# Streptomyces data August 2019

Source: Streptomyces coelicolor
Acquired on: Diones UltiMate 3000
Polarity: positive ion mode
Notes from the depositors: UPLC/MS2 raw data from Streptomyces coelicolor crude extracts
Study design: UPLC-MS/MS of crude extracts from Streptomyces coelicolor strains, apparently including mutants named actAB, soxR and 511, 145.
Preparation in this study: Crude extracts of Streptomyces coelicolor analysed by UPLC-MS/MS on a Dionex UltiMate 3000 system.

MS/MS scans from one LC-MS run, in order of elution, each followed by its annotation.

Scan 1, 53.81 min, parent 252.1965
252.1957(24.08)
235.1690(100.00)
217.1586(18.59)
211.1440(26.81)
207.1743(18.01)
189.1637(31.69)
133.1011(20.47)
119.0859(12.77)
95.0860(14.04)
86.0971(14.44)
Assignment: Composition C15H26NO2+; not identified further.
Annotated peaks: m/z 252.1957 C15H26NO2+ (precursor) | m/z 235.1690 C15H23O2+ (NH3 lost) | m/z 217.1586 C15H21O+ (H2O + NH3 lost) | m/z 207.1743 C14H23O+ (CH3NO lost) | m/z 189.1637 C14H21+ (CH5NO2 lost) | m/z 133.1011 C10H13+ | m/z 119.0859 C9H11+ | m/z 95.0860 C7H11+

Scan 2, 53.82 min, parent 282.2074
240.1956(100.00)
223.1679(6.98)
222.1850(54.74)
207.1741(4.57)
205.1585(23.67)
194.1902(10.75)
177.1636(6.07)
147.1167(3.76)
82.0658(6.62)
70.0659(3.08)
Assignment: Ion formula probably C16H28NO3+.
Annotated peaks: m/z 240.1956 C14H26NO2+ (C2H2O lost) | m/z 222.1850 C14H24NO+ (C2H4O2 lost) | m/z 207.1741 C14H23O+ (C2H5NO2 lost) | m/z 205.1585 C14H21O+ (C2H7NO2 lost) | m/z 194.1902 C13H24N+ (C3H4O3 lost) | m/z 177.1636 C13H21+ | m/z 82.0658 C5H8N+

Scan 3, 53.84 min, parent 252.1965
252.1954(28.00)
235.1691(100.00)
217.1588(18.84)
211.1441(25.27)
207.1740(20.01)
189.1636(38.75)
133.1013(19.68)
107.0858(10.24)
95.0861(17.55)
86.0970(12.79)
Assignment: Composition C15H26NO2+; not identified further.
Annotated peaks: m/z 252.1954 C15H26NO2+ (precursor) | m/z 235.1691 C15H23O2+ (NH3 lost) | m/z 217.1588 C15H21O+ (H2O + NH3 lost) | m/z 207.1740 C14H23O+ (CH3NO lost) | m/z 189.1636 C14H21+ (CH5NO2 lost) | m/z 133.1013 C10H13+ | m/z 107.0858 C8H11+ | m/z 95.0861 C7H11+

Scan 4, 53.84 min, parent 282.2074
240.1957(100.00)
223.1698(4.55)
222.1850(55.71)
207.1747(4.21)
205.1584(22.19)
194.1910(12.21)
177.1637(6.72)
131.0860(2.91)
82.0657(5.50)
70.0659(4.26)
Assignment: Ion formula probably C16H28NO3+.
Annotated peaks: m/z 240.1957 C14H26NO2+ (C2H2O lost) | m/z 223.1698 C14H23O2+ (C2H5NO lost) | m/z 222.1850 C14H24NO+ (C2H4O2 lost) | m/z 207.1747 C14H23O+ (C2H5NO2 lost) | m/z 205.1584 C14H21O+ (C2H7NO2 lost) | m/z 194.1910 C13H24N+ (C3H4O3 lost) | m/z 177.1637 C13H21+ | m/z 82.0657 C5H8N+ | m/z 70.0659 C4H8N+

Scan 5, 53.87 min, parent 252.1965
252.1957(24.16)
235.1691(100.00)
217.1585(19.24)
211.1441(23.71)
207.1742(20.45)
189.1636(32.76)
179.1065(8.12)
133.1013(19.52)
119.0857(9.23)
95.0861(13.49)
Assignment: Composition C15H26NO2+; not identified further.
Annotated peaks: m/z 252.1957 C15H26NO2+ (precursor) | m/z 235.1691 C15H23O2+ (NH3 lost) | m/z 217.1585 C15H21O+ (H2O + NH3 lost) | m/z 207.1742 C14H23O+ (CH3NO lost) | m/z 189.1636 C14H21+ (CH5NO2 lost) | m/z 179.1065 C11H15O2+ (C4H11N lost) | m/z 133.1013 C10H13+ | m/z 119.0857 C9H11+ | m/z 95.0861 C7H11+

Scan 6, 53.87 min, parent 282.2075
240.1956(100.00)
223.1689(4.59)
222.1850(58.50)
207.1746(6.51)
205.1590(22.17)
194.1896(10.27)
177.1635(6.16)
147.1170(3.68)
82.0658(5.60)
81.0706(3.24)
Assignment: Ion formula probably C16H28NO3+.
Annotated peaks: m/z 240.1956 C14H26NO2+ (C2H2O lost) | m/z 223.1689 C14H23O2+ (C2H5NO lost) | m/z 222.1850 C14H24NO+ (C2H4O2 lost) | m/z 207.1746 C14H23O+ (C2H5NO2 lost) | m/z 205.1590 C14H21O+ (C2H7NO2 lost) | m/z 194.1896 C13H24N+ (C3H4O3 lost) | m/z 177.1635 C13H21+ | m/z 82.0658 C5H8N+

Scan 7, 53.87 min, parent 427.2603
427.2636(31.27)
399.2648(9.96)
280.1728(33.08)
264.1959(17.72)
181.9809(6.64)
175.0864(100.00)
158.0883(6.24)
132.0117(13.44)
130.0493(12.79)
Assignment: Unassigned.

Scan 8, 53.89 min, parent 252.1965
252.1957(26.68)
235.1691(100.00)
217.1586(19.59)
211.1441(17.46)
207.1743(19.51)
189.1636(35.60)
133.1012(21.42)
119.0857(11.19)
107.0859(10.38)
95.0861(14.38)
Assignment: Composition C15H26NO2+; not identified further.
Annotated peaks: m/z 252.1957 C15H26NO2+ (precursor) | m/z 235.1691 C15H23O2+ (NH3 lost) | m/z 217.1586 C15H21O+ (H2O + NH3 lost) | m/z 207.1743 C14H23O+ (CH3NO lost) | m/z 189.1636 C14H21+ (CH5NO2 lost) | m/z 133.1012 C10H13+ | m/z 119.0857 C9H11+ | m/z 107.0859 C8H11+ | m/z 95.0861 C7H11+

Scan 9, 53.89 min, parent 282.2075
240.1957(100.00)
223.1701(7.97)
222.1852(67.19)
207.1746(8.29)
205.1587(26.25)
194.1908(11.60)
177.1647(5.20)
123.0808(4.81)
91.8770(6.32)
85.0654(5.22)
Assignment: Ion formula probably C16H28NO3+.
Annotated peaks: m/z 240.1957 C14H26NO2+ (C2H2O lost) | m/z 223.1701 C14H23O2+ (C2H5NO lost) | m/z 222.1852 C14H24NO+ (C2H4O2 lost) | m/z 207.1746 C14H23O+ (C2H5NO2 lost) | m/z 205.1587 C14H21O+ (C2H7NO2 lost) | m/z 194.1908 C13H24N+ (C3H4O3 lost) | m/z 177.1647 C13H21+ | m/z 123.0808 C8H11O+ | m/z 85.0654 C5H9O+

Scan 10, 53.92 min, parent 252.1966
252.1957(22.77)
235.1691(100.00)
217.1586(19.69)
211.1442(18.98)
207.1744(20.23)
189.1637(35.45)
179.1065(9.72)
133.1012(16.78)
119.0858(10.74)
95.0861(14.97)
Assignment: Composition C15H26NO2+; not identified further.
Annotated peaks: m/z 252.1957 C15H26NO2+ (precursor) | m/z 235.1691 C15H23O2+ (NH3 lost) | m/z 217.1586 C15H21O+ (H2O + NH3 lost) | m/z 207.1744 C14H23O+ (CH3NO lost) | m/z 189.1637 C14H21+ (CH5NO2 lost) | m/z 179.1065 C11H15O2+ (C4H11N lost) | m/z 133.1012 C10H13+ | m/z 119.0858 C9H11+ | m/z 95.0861 C7H11+

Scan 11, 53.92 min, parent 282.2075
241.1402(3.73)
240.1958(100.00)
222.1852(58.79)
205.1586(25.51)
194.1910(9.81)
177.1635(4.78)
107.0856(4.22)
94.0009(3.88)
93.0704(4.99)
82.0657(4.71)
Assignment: Ion formula probably C16H28NO3+.
Annotated peaks: m/z 240.1958 C14H26NO2+ (C2H2O lost) | m/z 222.1852 C14H24NO+ (C2H4O2 lost) | m/z 205.1586 C14H21O+ (C2H7NO2 lost) | m/z 194.1910 C13H24N+ (C3H4O3 lost) | m/z 177.1635 C13H21+ | m/z 107.0856 C8H11+ | m/z 93.0704 C7H9+ | m/z 82.0657 C5H8N+

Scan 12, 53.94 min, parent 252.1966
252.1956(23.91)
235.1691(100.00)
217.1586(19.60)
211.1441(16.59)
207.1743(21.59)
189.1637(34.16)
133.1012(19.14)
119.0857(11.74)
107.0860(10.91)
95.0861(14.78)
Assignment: Composition C15H26NO2+; not identified further.
Annotated peaks: m/z 252.1956 C15H26NO2+ (precursor) | m/z 235.1691 C15H23O2+ (NH3 lost) | m/z 217.1586 C15H21O+ (H2O + NH3 lost) | m/z 207.1743 C14H23O+ (CH3NO lost) | m/z 189.1637 C14H21+ (CH5NO2 lost) | m/z 133.1012 C10H13+ | m/z 119.0857 C9H11+ | m/z 107.0860 C8H11+ | m/z 95.0861 C7H11+

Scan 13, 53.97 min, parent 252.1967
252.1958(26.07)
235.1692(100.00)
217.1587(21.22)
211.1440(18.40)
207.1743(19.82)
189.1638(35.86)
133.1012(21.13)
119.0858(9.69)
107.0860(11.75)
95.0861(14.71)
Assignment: Composition C15H26NO2+; not identified further.
Annotated peaks: m/z 252.1958 C15H26NO2+ (precursor) | m/z 235.1692 C15H23O2+ (NH3 lost) | m/z 217.1587 C15H21O+ (H2O + NH3 lost) | m/z 207.1743 C14H23O+ (CH3NO lost) | m/z 189.1638 C14H21+ (CH5NO2 lost) | m/z 133.1012 C10H13+ | m/z 119.0858 C9H11+ | m/z 107.0860 C8H11+ | m/z 95.0861 C7H11+

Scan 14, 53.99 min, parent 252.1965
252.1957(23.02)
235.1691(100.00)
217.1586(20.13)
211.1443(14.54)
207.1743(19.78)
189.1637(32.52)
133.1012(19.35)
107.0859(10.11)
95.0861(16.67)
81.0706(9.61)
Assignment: Composition C15H26NO2+; not identified further.
Annotated peaks: m/z 252.1957 C15H26NO2+ (precursor) | m/z 235.1691 C15H23O2+ (NH3 lost) | m/z 217.1586 C15H21O+ (H2O + NH3 lost) | m/z 207.1743 C14H23O+ (CH3NO lost) | m/z 189.1637 C14H21+ (CH5NO2 lost) | m/z 133.1012 C10H13+ | m/z 107.0859 C8H11+ | m/z 95.0861 C7H11+ | m/z 81.0706 C6H9+

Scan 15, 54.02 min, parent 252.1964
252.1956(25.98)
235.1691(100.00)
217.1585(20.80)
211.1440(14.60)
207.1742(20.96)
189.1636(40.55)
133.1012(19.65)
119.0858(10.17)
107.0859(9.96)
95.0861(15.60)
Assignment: Composition C15H26NO2+; not identified further.
Annotated peaks: m/z 252.1956 C15H26NO2+ (precursor) | m/z 235.1691 C15H23O2+ (NH3 lost) | m/z 217.1585 C15H21O+ (H2O + NH3 lost) | m/z 207.1742 C14H23O+ (CH3NO lost) | m/z 189.1636 C14H21+ (CH5NO2 lost) | m/z 133.1012 C10H13+ | m/z 119.0858 C9H11+ | m/z 107.0859 C8H11+ | m/z 95.0861 C7H11+

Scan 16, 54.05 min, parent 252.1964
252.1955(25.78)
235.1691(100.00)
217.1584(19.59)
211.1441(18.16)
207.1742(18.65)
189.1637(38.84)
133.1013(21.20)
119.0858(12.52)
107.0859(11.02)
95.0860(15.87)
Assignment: Composition C15H26NO2+; not identified further.
Annotated peaks: m/z 252.1955 C15H26NO2+ (precursor) | m/z 235.1691 C15H23O2+ (NH3 lost) | m/z 217.1584 C15H21O+ (H2O + NH3 lost) | m/z 207.1742 C14H23O+ (CH3NO lost) | m/z 189.1637 C14H21+ (CH5NO2 lost) | m/z 133.1013 C10H13+ | m/z 119.0858 C9H11+ | m/z 107.0859 C8H11+ | m/z 95.0860 C7H11+

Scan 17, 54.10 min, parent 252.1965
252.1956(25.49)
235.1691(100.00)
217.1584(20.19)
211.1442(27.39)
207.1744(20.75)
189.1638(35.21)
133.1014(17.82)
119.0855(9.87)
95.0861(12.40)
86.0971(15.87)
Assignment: Composition C15H26NO2+; not identified further.
Annotated peaks: m/z 252.1956 C15H26NO2+ (precursor) | m/z 235.1691 C15H23O2+ (NH3 lost) | m/z 217.1584 C15H21O+ (H2O + NH3 lost) | m/z 207.1744 C14H23O+ (CH3NO lost) | m/z 189.1638 C14H21+ (CH5NO2 lost) | m/z 133.1014 C10H13+ | m/z 119.0855 C9H11+ | m/z 95.0861 C7H11+

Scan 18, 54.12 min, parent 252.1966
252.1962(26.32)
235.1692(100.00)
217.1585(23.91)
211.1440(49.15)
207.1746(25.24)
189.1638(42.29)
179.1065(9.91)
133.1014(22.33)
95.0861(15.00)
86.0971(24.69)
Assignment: Composition C15H26NO2+; not identified further.
Annotated peaks: m/z 252.1962 C15H26NO2+ (precursor) | m/z 235.1692 C15H23O2+ (NH3 lost) | m/z 217.1585 C15H21O+ (H2O + NH3 lost) | m/z 207.1746 C14H23O+ (CH3NO lost) | m/z 189.1638 C14H21+ (CH5NO2 lost) | m/z 179.1065 C11H15O2+ (C4H11N lost) | m/z 133.1014 C10H13+ | m/z 95.0861 C7H11+

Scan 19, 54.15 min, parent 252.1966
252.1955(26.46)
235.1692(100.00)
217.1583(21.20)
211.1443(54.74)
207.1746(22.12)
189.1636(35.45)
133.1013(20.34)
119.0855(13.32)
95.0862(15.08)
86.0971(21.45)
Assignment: Composition C15H26NO2+; not identified further.
Annotated peaks: m/z 252.1955 C15H26NO2+ (precursor) | m/z 235.1692 C15H23O2+ (NH3 lost) | m/z 217.1583 C15H21O+ (H2O + NH3 lost) | m/z 207.1746 C14H23O+ (CH3NO lost) | m/z 189.1636 C14H21+ (CH5NO2 lost) | m/z 133.1013 C10H13+ | m/z 119.0855 C9H11+ | m/z 95.0862 C7H11+

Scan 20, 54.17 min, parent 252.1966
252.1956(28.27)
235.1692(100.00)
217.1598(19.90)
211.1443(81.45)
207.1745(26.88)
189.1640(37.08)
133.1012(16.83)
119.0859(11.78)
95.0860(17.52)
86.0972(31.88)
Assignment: Composition C15H26NO2+; not identified further.
Annotated peaks: m/z 252.1956 C15H26NO2+ (precursor) | m/z 235.1692 C15H23O2+ (NH3 lost) | m/z 217.1598 C15H21O+ (H2O + NH3 lost) | m/z 207.1745 C14H23O+ (CH3NO lost) | m/z 189.1640 C14H21+ (CH5NO2 lost) | m/z 133.1012 C10H13+ | m/z 119.0859 C9H11+ | m/z 95.0860 C7H11+

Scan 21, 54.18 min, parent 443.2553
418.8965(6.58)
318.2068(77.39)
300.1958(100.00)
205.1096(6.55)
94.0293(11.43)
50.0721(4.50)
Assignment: Composition C25H35N2O5+; not identified further.
Annotated peaks: m/z 318.2068 C19H28NO3+ | m/z 300.1958 C19H26NO2+ | m/z 94.0293 C5H4NO+

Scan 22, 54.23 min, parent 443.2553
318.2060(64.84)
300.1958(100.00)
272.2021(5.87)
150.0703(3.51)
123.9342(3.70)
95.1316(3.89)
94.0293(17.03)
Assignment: Composition C25H35N2O5+; not identified further.
Annotated peaks: m/z 318.2060 C19H28NO3+ | m/z 300.1958 C19H26NO2+ | m/z 272.2021 C18H26NO+ | m/z 94.0293 C5H4NO+

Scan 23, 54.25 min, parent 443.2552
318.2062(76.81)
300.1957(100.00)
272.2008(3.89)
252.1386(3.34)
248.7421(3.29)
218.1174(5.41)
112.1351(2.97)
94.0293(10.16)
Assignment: Composition C25H35N2O5+; not identified further.
Annotated peaks: m/z 318.2062 C19H28NO3+ | m/z 300.1957 C19H26NO2+ | m/z 218.1174 C13H16NO2+ | m/z 94.0293 C5H4NO+

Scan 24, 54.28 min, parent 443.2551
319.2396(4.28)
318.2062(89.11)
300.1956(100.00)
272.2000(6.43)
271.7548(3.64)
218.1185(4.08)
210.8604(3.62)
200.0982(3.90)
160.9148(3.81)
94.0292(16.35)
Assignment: Composition C25H35N2O5+; not identified further.
Annotated peaks: m/z 318.2062 C19H28NO3+ | m/z 300.1956 C19H26NO2+ | m/z 218.1185 C13H16NO2+ | m/z 94.0292 C5H4NO+

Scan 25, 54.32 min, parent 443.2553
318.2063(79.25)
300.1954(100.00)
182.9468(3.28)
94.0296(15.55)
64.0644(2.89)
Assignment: Composition C25H35N2O5+; not identified further.
Annotated peaks: m/z 318.2063 C19H28NO3+ | m/z 300.1954 C19H26NO2+ | m/z 94.0296 C5H4NO+

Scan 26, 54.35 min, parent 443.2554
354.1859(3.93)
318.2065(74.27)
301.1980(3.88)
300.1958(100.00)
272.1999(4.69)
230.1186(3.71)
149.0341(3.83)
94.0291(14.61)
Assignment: Composition C25H35N2O5+; not identified further.
Annotated peaks: m/z 318.2065 C19H28NO3+ | m/z 300.1958 C19H26NO2+ | m/z 94.0291 C5H4NO+

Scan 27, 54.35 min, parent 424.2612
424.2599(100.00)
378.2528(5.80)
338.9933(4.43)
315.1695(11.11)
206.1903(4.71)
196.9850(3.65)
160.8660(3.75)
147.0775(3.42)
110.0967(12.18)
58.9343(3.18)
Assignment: No confident match or formula.

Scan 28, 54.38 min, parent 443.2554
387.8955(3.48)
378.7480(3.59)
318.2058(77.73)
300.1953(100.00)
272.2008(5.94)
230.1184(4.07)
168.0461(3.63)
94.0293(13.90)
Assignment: Composition C25H35N2O5+; not identified further.
Annotated peaks: m/z 318.2058 C19H28NO3+ | m/z 300.1953 C19H26NO2+ | m/z 272.2008 C18H26NO+ | m/z 230.1184 C14H16NO2+ | m/z 94.0293 C5H4NO+

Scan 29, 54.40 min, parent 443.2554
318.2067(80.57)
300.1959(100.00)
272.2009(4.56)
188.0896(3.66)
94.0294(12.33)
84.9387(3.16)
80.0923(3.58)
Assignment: Composition C25H35N2O5+; not identified further.
Annotated peaks: m/z 318.2067 C19H28NO3+ | m/z 300.1959 C19H26NO2+ | m/z 272.2009 C18H26NO+ | m/z 94.0294 C5H4NO+

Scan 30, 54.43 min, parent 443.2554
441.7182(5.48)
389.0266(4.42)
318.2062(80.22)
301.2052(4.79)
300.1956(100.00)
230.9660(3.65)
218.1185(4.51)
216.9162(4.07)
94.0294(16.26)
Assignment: Composition C25H35N2O5+; not identified further.
Annotated peaks: m/z 318.2062 C19H28NO3+ | m/z 300.1956 C19H26NO2+ | m/z 218.1185 C13H16NO2+ | m/z 94.0294 C5H4NO+

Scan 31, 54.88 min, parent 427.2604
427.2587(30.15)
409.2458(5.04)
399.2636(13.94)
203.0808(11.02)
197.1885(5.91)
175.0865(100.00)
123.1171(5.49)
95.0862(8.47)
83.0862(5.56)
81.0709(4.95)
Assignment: Composition C25H35N2O4+; not identified further.
Annotated peaks: m/z 427.2587 C25H35N2O4+ (precursor) | m/z 399.2636 C24H35N2O3+ (CO lost) | m/z 203.0808 C11H11N2O2+ | m/z 175.0865 C10H11N2O+ | m/z 123.1171 C9H15+ | m/z 95.0862 C7H11+ | m/z 83.0862 C6H11+ | m/z 81.0709 C6H9+

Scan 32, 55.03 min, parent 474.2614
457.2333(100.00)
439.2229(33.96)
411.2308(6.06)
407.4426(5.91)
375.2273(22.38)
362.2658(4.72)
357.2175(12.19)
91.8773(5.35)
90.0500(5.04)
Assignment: Ion formula probably C25H36N3O6+.
Annotated peaks: m/z 457.2333 C25H33N2O6+ (NH3 lost) | m/z 439.2229 C25H31N2O5+ (H2O + NH3 lost) | m/z 375.2273 C21H31N2O4+ (C4H5NO2 lost) | m/z 357.2175 C21H29N2O3+

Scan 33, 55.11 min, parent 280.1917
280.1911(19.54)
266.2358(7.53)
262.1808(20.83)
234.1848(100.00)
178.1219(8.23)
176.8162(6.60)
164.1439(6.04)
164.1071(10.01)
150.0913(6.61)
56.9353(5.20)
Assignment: Likely formula C16H25NO3 ([M+H]+, ion C16H26NO3+).
Annotated peaks: m/z 280.1911 C16H26NO3+ (precursor) | m/z 262.1808 C16H24NO2+ (H2O lost) | m/z 234.1848 C15H24NO+ (CH2O2 lost) | m/z 178.1219 C11H16NO+ | m/z 164.1439 C11H18N+ | m/z 164.1071 C10H14NO+ | m/z 150.0913 C9H12NO+

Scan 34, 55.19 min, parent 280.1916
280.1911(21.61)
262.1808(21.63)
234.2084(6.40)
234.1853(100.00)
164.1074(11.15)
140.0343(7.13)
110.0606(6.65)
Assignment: Likely formula C16H25NO3 ([M+H]+, ion C16H26NO3+).
Annotated peaks: m/z 280.1911 C16H26NO3+ (precursor) | m/z 262.1808 C16H24NO2+ (H2O lost) | m/z 234.1853 C15H24NO+ (CH2O2 lost) | m/z 164.1074 C10H14NO+ | m/z 140.0343 C6H6NO3+ | m/z 110.0606 C6H8NO+

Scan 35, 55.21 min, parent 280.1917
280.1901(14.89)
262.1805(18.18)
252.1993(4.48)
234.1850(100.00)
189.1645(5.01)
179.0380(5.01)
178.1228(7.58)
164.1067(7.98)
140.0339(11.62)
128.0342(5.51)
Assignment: Likely formula C16H25NO3 ([M+H]+, ion C16H26NO3+).
Annotated peaks: m/z 280.1901 C16H26NO3+ (precursor) | m/z 262.1805 C16H24NO2+ (H2O lost) | m/z 234.1850 C15H24NO+ (CH2O2 lost) | m/z 189.1645 C14H21+ (C2H5NO3 lost) | m/z 178.1228 C11H16NO+ | m/z 164.1067 C10H14NO+ | m/z 140.0339 C6H6NO3+ | m/z 128.0342 C5H6NO3+

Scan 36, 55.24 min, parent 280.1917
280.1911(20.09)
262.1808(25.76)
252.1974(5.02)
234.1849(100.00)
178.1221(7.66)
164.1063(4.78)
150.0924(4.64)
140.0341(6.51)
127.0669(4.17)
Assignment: Likely formula C16H25NO3 ([M+H]+, ion C16H26NO3+).
Annotated peaks: m/z 280.1911 C16H26NO3+ (precursor) | m/z 262.1808 C16H24NO2+ (H2O lost) | m/z 234.1849 C15H24NO+ (CH2O2 lost) | m/z 178.1221 C11H16NO+ | m/z 164.1063 C10H14NO+ | m/z 150.0924 C9H12NO+ | m/z 140.0341 C6H6NO3+

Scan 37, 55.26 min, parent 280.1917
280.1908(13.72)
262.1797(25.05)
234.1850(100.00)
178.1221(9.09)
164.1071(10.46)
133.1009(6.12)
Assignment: Likely formula C16H25NO3 ([M+H]+, ion C16H26NO3+).
Annotated peaks: m/z 280.1908 C16H26NO3+ (precursor) | m/z 262.1797 C16H24NO2+ (H2O lost) | m/z 234.1850 C15H24NO+ (CH2O2 lost) | m/z 178.1221 C11H16NO+ | m/z 164.1071 C10H14NO+ | m/z 133.1009 C10H13+

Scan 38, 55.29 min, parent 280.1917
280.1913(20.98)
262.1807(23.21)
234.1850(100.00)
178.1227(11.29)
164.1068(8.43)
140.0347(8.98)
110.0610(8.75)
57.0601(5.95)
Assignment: Likely formula C16H25NO3 ([M+H]+, ion C16H26NO3+).
Annotated peaks: m/z 280.1913 C16H26NO3+ (precursor) | m/z 262.1807 C16H24NO2+ (H2O lost) | m/z 234.1850 C15H24NO+ (CH2O2 lost) | m/z 178.1227 C11H16NO+ | m/z 164.1068 C10H14NO+ | m/z 140.0347 C6H6NO3+ | m/z 110.0610 C6H8NO+
